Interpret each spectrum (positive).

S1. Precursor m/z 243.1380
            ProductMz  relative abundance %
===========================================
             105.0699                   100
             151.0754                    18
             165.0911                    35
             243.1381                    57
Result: The ion is C16H19O2+. Likely class: Stilbenes. Retention time: 10.4 min.
Peak formulas, by exact mass: 105.0699 C8H9+ | 151.0754 C9H11O2+ (C7H8 lost) | 165.0911 C10H13O2+ (C6H6 lost) | 243.1381 C16H19O2+ (precursor)

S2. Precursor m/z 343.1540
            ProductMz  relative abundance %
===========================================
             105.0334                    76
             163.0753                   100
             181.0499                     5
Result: The ion is C20H23O5+. Likely class: Benzene and substituted derivatives. Retention time: 10.5 min.
Peak formulas, by exact mass: 105.0334 C7H5O+ | 163.0753 C10H11O2+ | 181.0499 C9H9O4+

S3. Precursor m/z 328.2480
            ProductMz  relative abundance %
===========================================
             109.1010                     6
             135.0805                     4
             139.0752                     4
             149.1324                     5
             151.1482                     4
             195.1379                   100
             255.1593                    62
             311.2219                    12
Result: The ion is C18H34NO4+. Retention time: 10.6 min.
Peak formulas, by exact mass: 109.1010 C8H13+ | 135.0805 C9H11O+ | 139.0752 C8H11O2+ | 149.1324 C11H17+ | 151.1482 C11H19+ | 195.1379 C12H19O2+ | 255.1593 C14H23O4+ (C4H11N lost) | 311.2219 C18H31O4+ (NH3 lost)

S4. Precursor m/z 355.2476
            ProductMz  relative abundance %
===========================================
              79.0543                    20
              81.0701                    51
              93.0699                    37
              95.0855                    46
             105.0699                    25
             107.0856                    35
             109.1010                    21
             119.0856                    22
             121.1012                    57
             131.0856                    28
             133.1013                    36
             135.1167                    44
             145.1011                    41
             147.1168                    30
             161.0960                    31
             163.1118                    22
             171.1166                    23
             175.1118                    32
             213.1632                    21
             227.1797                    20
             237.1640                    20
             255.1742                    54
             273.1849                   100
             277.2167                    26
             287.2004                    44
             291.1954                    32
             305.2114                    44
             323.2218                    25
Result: Ion C20H35O5+, likely [M+H]+ of C20H34O5; structure open. Retention time: 10.6 min.
Peak formulas, by exact mass: 79.0543 C6H7+ | 81.0701 C6H9+ | 93.0699 C7H9+ | 95.0855 C7H11+ | 105.0699 C8H9+ | 107.0856 C8H11+ | 109.1010 C8H13+ | 119.0856 C9H11+ | 121.1012 C9H13+ | 131.0856 C10H11+ | 133.1013 C10H13+ | 135.1167 C10H15+ | 145.1011 C11H13+ | 147.1168 C11H15+ | 161.0960 C11H13O+ | 163.1118 C11H15O+ | 171.1166 C13H15+ | 175.1118 C12H15O+ | 227.1797 C17H23+ | 237.1640 C18H21+ | 255.1742 C18H23O+ | 273.1849 C18H25O2+ (C2H10O3 lost) | 277.2167 C18H29O2+ (C2H6O3 lost) | 287.2004 C19H27O2+ (CH8O3 lost) | 291.1954 C18H27O3+ (C2H8O2 lost) | 305.2114 C19H29O3+ (CH6O2 lost) | 323.2218 C19H31O4+ (CH4O lost)

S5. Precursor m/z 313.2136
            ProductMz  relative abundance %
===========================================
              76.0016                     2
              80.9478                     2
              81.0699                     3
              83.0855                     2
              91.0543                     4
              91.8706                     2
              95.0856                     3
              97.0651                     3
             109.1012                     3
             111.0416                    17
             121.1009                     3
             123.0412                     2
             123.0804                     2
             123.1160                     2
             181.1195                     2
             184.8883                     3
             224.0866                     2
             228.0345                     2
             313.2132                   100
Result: The ion is C19H30NaO2+. Another ion of the same compound would help confirm this. Retention time: 10.8 min.
Peak formulas, by exact mass: 81.0699 C6H9+ | 83.0855 C6H11+ | 91.0543 C7H7+ | 95.0856 C7H11+ | 97.0651 C6H9O+ | 109.1012 C8H13+ | 111.0416 C4H8NaO2+ | 121.1009 C9H13+ | 123.0412 C5H8NaO2+ | 123.0804 C8H11O+ | 123.1160 C9H15+ | 181.1195 C9H18NaO2+ | 313.2132 C19H30NaO2+ (precursor)

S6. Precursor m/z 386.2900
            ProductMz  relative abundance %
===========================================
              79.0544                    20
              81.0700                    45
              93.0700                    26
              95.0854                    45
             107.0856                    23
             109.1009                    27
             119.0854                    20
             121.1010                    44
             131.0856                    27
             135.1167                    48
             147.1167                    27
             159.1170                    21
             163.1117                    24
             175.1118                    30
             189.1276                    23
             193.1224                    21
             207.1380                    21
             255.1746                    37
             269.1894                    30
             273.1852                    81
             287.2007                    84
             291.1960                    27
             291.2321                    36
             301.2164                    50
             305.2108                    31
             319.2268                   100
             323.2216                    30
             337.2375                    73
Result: The ion is C21H40NO5+. Retention time: 10.8 min.
Peak formulas, by exact mass: 79.0544 C6H7+ | 81.0700 C6H9+ | 93.0700 C7H9+ | 95.0854 C7H11+ | 107.0856 C8H11+ | 109.1009 C8H13+ | 119.0854 C9H11+ | 121.1010 C9H13+ | 131.0856 C10H11+ | 135.1167 C10H15+ | 147.1167 C11H15+ | 159.1170 C12H15+ | 163.1117 C11H15O+ | 175.1118 C12H15O+ | 189.1276 C13H17O+ | 193.1224 C12H17O2+ | 207.1380 C13H19O2+ | 255.1746 C18H23O+ | 269.1894 C19H25O+ | 273.1852 C18H25O2+ | 287.2007 C19H27O2+ (C2H13NO3 lost) | 291.1960 C18H27O3+ (C3H13NO2 lost) | 291.2321 C19H31O2+ (C2H9NO3 lost) | 301.2164 C20H29O2+ (CH11NO3 lost) | 305.2108 C19H29O3+ (C2H11NO2 lost) | 319.2268 C20H31O3+ (CH9NO2 lost) | 323.2216 C19H31O4+ (C2H9NO lost) | 337.2375 C20H33O4+ (CH7NO lost)

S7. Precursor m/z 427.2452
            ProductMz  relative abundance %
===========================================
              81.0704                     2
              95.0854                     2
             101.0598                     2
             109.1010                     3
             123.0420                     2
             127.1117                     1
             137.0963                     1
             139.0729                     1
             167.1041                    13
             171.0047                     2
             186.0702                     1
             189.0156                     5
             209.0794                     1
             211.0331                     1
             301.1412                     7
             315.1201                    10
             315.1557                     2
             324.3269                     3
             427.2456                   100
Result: Ion C24H36NaO5+, likely [M+Na]+ of C24H36O5; structure open. Likely class: Benzene and substituted derivatives. Retention time: 11.0 min.
Ranked candidates for C24H36O5 [M+Na]+: CCCCC(CC)COC(=O)c1ccccc1C(=O)OCC(CC)CCC(C)=O (in silico) (8%) | 2-O-octanoyl 1-O-octyl benzene-1,2-dicarboxylate, CCCCCCCCOC(=O)c1ccccc1C(=O)OC(=O)CCCCCCC (5%) | other (87%)
Peak formulas, by exact mass: 81.0704 C6H9+ | 95.0854 C7H11+ | 101.0598 C5H9O2+ | 109.1010 C8H13+ | 123.0420 C5H8NaO2+ | 127.1117 C8H15O+ | 137.0963 C9H13O+ | 139.0729 C6H12NaO2+ | 167.1041 C8H16NaO2+ | 189.0156 C8H6NaO4+ | 301.1412 C16H22NaO4+ | 315.1201 C16H20NaO5+ | 315.1557 C17H24NaO4+ | 427.2456 C24H36NaO5+ (precursor)

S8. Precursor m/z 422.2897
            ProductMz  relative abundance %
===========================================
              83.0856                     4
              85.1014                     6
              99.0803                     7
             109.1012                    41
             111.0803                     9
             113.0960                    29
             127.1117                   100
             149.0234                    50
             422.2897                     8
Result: Ion formula probably C24H40NO5+. Retention time: 11.0 min.
Peak formulas, by exact mass: 83.0856 C6H11+ | 85.1014 C6H13+ | 99.0803 C6H11O+ | 109.1012 C8H13+ | 111.0803 C7H11O+ | 113.0960 C7H13O+ | 127.1117 C8H15O+ | 149.0234 C8H5O3+ | 422.2897 C24H40NO5+ (precursor)

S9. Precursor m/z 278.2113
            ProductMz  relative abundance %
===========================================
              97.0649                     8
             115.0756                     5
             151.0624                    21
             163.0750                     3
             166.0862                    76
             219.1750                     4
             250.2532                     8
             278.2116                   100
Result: Best structure, with high confidence: 2-Ethylhexyl 4-(dimethylamino)benzoate, CCCCC(CC)COC(=O)c1ccc(N(C)C)cc1 (C17H27NO2, [M+H]+). Likely class: Benzene and substituted derivatives. Retention time: 11.1 min.
Ranked candidates for C17H27NO2 [M+H]+: 2-Ethylhexyl 4-(dimethylamino)benzoate, CCCCC(CC)COC(=O)c1ccc(N(C)C)cc1 (90%) | other (10%)
Peak formulas, by exact mass: 97.0649 C6H9O+ | 115.0756 C6H11O2+ | 151.0624 C8H9NO2+• | 163.0750 C10H11O2+ | 166.0862 C9H12NO2+ | 219.1750 C15H23O+ (C2H5NO lost) | 278.2116 C17H28NO2+ (precursor)

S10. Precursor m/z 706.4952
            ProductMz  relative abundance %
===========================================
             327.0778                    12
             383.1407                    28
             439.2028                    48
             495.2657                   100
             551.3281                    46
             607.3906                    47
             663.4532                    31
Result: No confident match or formula. Retention time: 11.1 min.

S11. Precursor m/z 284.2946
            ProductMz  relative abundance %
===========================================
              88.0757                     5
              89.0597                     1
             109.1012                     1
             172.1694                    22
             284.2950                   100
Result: Ion C18H38NO+, likely [M+H]+ of C18H37NO; structure open. Retention time: 11.3 min.
Ranked candidates for C18H37NO [M+H]+: N-octyldecanamide, CCCCCCCCCC(=O)NCCCCCCCC (30%) | Dodecanamide, N-hexyl-, CCCCCCCCCCCC(=O)NCCCCCC (5%) | 8-methyl-N-octylnonanamide, CCCCCCCCNC(=O)CCCCCCC(C)C (5%) | N-(6-methylheptyl)decanamide, CCCCCCCCCC(=O)NCCCCCC(C)C (4%) | other (56%)
Peak formulas, by exact mass: 88.0757 C4H10NO+ | 109.1012 C8H13+ | 172.1694 C10H22NO+ | 284.2950 C18H38NO+ (precursor)

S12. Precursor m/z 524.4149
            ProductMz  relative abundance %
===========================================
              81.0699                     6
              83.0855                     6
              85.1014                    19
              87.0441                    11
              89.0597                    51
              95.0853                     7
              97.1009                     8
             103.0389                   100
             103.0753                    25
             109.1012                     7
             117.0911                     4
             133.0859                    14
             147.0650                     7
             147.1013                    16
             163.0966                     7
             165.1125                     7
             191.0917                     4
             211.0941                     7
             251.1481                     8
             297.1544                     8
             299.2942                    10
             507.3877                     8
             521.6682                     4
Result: Ion C27H58NO8+, likely [M+NH4]+ of C27H54O8; structure open. Likely class: Carboxylic acids and derivatives. Retention time: 11.4 min.
Peak formulas, by exact mass: 81.0699 C6H9+ | 83.0855 C6H11+ | 85.1014 C6H13+ | 87.0441 C4H7O2+ | 95.0853 C7H11+ | 97.1009 C7H13+ | 103.0389 C4H7O3+ | 103.0753 C5H11O2+ | 109.1012 C8H13+ | 117.0911 C6H13O2+ | 147.0650 C6H11O4+ | 147.1013 C7H15O3+ | 163.0966 C7H15O4+ | 165.1125 C7H17O4+ | 191.0917 C8H15O5+ | 251.1481 C11H23O6+ | 297.1544 C12H25O8+ | 299.2942 C19H39O2+ | 507.3877 C27H55O8+ (NH3 lost)

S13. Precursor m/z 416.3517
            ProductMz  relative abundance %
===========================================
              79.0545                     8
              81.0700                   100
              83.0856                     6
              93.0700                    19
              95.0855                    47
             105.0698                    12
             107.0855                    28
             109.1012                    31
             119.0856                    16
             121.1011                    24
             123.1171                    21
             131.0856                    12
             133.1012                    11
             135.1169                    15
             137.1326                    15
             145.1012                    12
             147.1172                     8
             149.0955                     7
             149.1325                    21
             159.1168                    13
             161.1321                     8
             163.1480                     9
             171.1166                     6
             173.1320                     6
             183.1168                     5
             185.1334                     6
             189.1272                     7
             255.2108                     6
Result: The ion is C27H46NO2+. Retention time: 11.5 min.
Peak formulas, by exact mass: 79.0545 C6H7+ | 81.0700 C6H9+ | 83.0856 C6H11+ | 93.0700 C7H9+ | 95.0855 C7H11+ | 105.0698 C8H9+ | 107.0855 C8H11+ | 109.1012 C8H13+ | 119.0856 C9H11+ | 121.1011 C9H13+ | 123.1171 C9H15+ | 131.0856 C10H11+ | 133.1012 C10H13+ | 135.1169 C10H15+ | 137.1326 C10H17+ | 145.1012 C11H13+ | 147.1172 C11H15+ | 149.0955 C10H13O+ | 149.1325 C11H17+ | 159.1168 C12H15+ | 161.1321 C12H17+ | 163.1480 C12H19+ | 171.1166 C13H15+ | 173.1320 C13H17+ | 183.1168 C14H15+ | 185.1334 C14H17+ | 189.1272 C13H17O+ | 255.2108 C19H27+

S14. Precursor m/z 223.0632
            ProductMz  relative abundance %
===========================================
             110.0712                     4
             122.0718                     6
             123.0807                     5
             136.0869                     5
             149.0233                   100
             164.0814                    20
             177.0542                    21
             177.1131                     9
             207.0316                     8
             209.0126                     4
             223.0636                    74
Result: Not annotated. Retention time: 11.5 min.

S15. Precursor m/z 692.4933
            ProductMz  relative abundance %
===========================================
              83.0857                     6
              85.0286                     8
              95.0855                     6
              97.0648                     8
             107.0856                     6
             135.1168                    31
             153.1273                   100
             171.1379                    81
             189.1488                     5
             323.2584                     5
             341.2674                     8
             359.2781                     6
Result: Ion C36H70NO11+, likely [M+NH4]+ of C36H66O11; structure open. Retention time: 11.6 min.
Ranked candidates for C36H66O11 [M+NH4]+: CCCCCCCC(CC(=O)O)OC(=O)CC(CCCCCCC)OC(=O)CC(CCCCCCC)OC1OC(C)C(O)C(O)C1O (in silico) (15%) | other (85%)
Peak formulas, by exact mass: 83.0857 C6H11+ | 85.0286 C4H5O2+ | 95.0855 C7H11+ | 97.0648 C6H9O+ | 107.0856 C8H11+ | 135.1168 C10H15+ | 153.1273 C10H17O+ | 171.1379 C10H19O2+ | 189.1488 C10H21O3+ | 323.2584 C20H35O3+ | 341.2674 C20H37O4+ | 359.2781 C20H39O5+

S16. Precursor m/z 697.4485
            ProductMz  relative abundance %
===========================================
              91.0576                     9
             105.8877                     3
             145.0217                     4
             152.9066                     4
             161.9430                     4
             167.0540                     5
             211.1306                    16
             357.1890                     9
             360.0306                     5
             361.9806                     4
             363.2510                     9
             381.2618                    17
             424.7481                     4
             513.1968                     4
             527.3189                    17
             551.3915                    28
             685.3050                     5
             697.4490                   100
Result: Ion C36H66NaO11+, likely [M+Na]+ of C36H66O11; structure open. Another ion of the same compound would help confirm this. Retention time: 11.6 min.
Peak formulas, by exact mass: 167.0540 C5H11O6+ | 211.1306 C10H20NaO3+ | 357.1890 C16H30NaO7+ | 363.2510 C20H36NaO4+ | 527.3189 C26H48NaO9+ | 551.3915 C30H56NaO7+ | 697.4490 C36H66NaO11+ (precursor)

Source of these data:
Source given for the study: environmental samples
Instrument: Q Exactive
Study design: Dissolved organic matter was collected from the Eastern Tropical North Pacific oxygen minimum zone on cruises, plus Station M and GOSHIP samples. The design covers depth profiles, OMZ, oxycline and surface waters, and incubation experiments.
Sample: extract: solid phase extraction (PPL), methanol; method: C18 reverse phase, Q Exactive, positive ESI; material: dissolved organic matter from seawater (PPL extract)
Project: Lab ETNP 2017 and 2018
